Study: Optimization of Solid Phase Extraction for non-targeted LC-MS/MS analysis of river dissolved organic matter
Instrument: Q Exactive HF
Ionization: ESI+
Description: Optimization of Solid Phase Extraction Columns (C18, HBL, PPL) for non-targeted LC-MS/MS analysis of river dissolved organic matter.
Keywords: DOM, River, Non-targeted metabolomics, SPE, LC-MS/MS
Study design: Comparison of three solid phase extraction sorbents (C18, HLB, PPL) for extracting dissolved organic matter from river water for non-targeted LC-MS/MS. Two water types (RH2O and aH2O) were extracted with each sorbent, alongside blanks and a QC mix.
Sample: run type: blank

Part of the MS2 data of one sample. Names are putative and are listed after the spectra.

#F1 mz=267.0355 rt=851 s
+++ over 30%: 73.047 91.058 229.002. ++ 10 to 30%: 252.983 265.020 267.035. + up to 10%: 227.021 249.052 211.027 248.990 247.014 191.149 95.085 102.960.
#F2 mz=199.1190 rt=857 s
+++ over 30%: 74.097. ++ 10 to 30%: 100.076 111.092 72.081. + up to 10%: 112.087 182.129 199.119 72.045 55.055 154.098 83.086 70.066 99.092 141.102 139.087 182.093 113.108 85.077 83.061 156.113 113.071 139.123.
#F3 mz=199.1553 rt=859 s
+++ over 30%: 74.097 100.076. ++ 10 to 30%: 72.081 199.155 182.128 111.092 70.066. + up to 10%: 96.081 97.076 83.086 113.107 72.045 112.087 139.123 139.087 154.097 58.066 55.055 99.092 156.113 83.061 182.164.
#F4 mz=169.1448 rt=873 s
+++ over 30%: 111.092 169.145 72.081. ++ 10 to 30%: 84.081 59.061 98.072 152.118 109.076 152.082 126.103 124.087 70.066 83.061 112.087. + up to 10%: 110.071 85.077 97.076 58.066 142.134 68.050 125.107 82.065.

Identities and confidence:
F1 (267.0355): Unassigned.
F2 (199.1190): The ion is C8H15N4O2+. Estimated probability 0.99.
Assigned peaks: 55.055: C4H7+ | 70.066: C4H8N+ | 72.045: C3H6NO+ | 72.081: C4H10N+ | 74.097: C4H12N+ | 83.061: C4H7N2+ | 83.086: C6H11+ | 85.077: C4H9N2+ | 99.092: C5H11N2+ | 100.076: C5H10NO+ (loss of C3H5N3O) | 111.092: C6H11N2+ (loss of C2H4N2O2) | 112.087: C5H10N3+ (loss of C3H5NO2) | 113.071: C5H9N2O+ (loss of C3H6N2O) | 113.108: C6H13N2+ (loss of C2H2N2O2) | 139.087: C7H11N2O+ (loss of CH4N2O) | 141.102: C7H13N2O+ (loss of CH2N2O) | 154.098: C7H12N3O+ (loss of CH3NO) | 156.113: C7H14N3O+ (loss of HNCO) | 182.093: C8H12N3O2+ (loss of NH3) | 199.119: C8H15N4O2+ precursor
F3 (199.1553): The ion is C9H19N4O+.
Assigned peaks: 55.055: C4H7+ | 58.066: C3H8N+ | 70.066: C4H8N+ | 72.045: C3H6NO+ | 72.081: C4H10N+ | 74.097: C4H12N+ | 83.061: C4H7N2+ | 83.086: C6H11+ | 96.081: C6H10N+ | 97.076: C5H9N2+ | 99.092: C5H11N2+ | 100.076: C5H10NO+ (loss of C4H9N3) | 111.092: C6H11N2+ (loss of C3H8N2O) | 112.087: C5H10N3+ (loss of C4H9NO) | 113.107: C6H13N2+ (loss of C3H6N2O) | 139.087: C7H11N2O+ (loss of C2H8N2) | 139.123: C8H15N2+ (loss of CH4N2O) | 154.097: C7H12N3O+ (loss of C2H7N) | 156.113: C7H14N3O+ (loss of C2H5N) | 199.155: C9H19N4O+ precursor
F4 (169.1448): The ion is C8H17N4+.
Assigned peaks: 58.066: C3H8N+ | 59.061: C2H7N2+ | 68.050: C4H6N+ | 70.066: C4H8N+ (loss of C4H9N3) | 72.081: C4H10N+ (loss of C4H7N3) | 82.065: C5H8N+ (loss of C3H9N3) | 83.061: C4H7N2+ (loss of C4H10N2) | 84.081: C5H10N+ (loss of C3H7N3) | 85.077: C4H9N2+ (loss of C4H8N2) | 97.076: C5H9N2+ (loss of C3H8N2) | 98.072: C4H8N3+ (loss of C4H9N) | 109.076: C6H9N2+ (loss of C2H8N2) | 110.071: C5H8N3+ (loss of C3H9N) | 111.092: C6H11N2+ (loss of C2H6N2) | 112.087: C5H10N3+ (loss of C3H7N) | 124.087: C6H10N3+ (loss of C2H7N) | 125.107: C7H13N2+ (loss of CH4N2) | 126.103: C6H12N3+ (loss of C2H5N) | 142.134: C7H16N3+ (loss of HCN) | 152.118: C8H14N3+ (loss of NH3) | 169.145: C8H17N4+ precursor
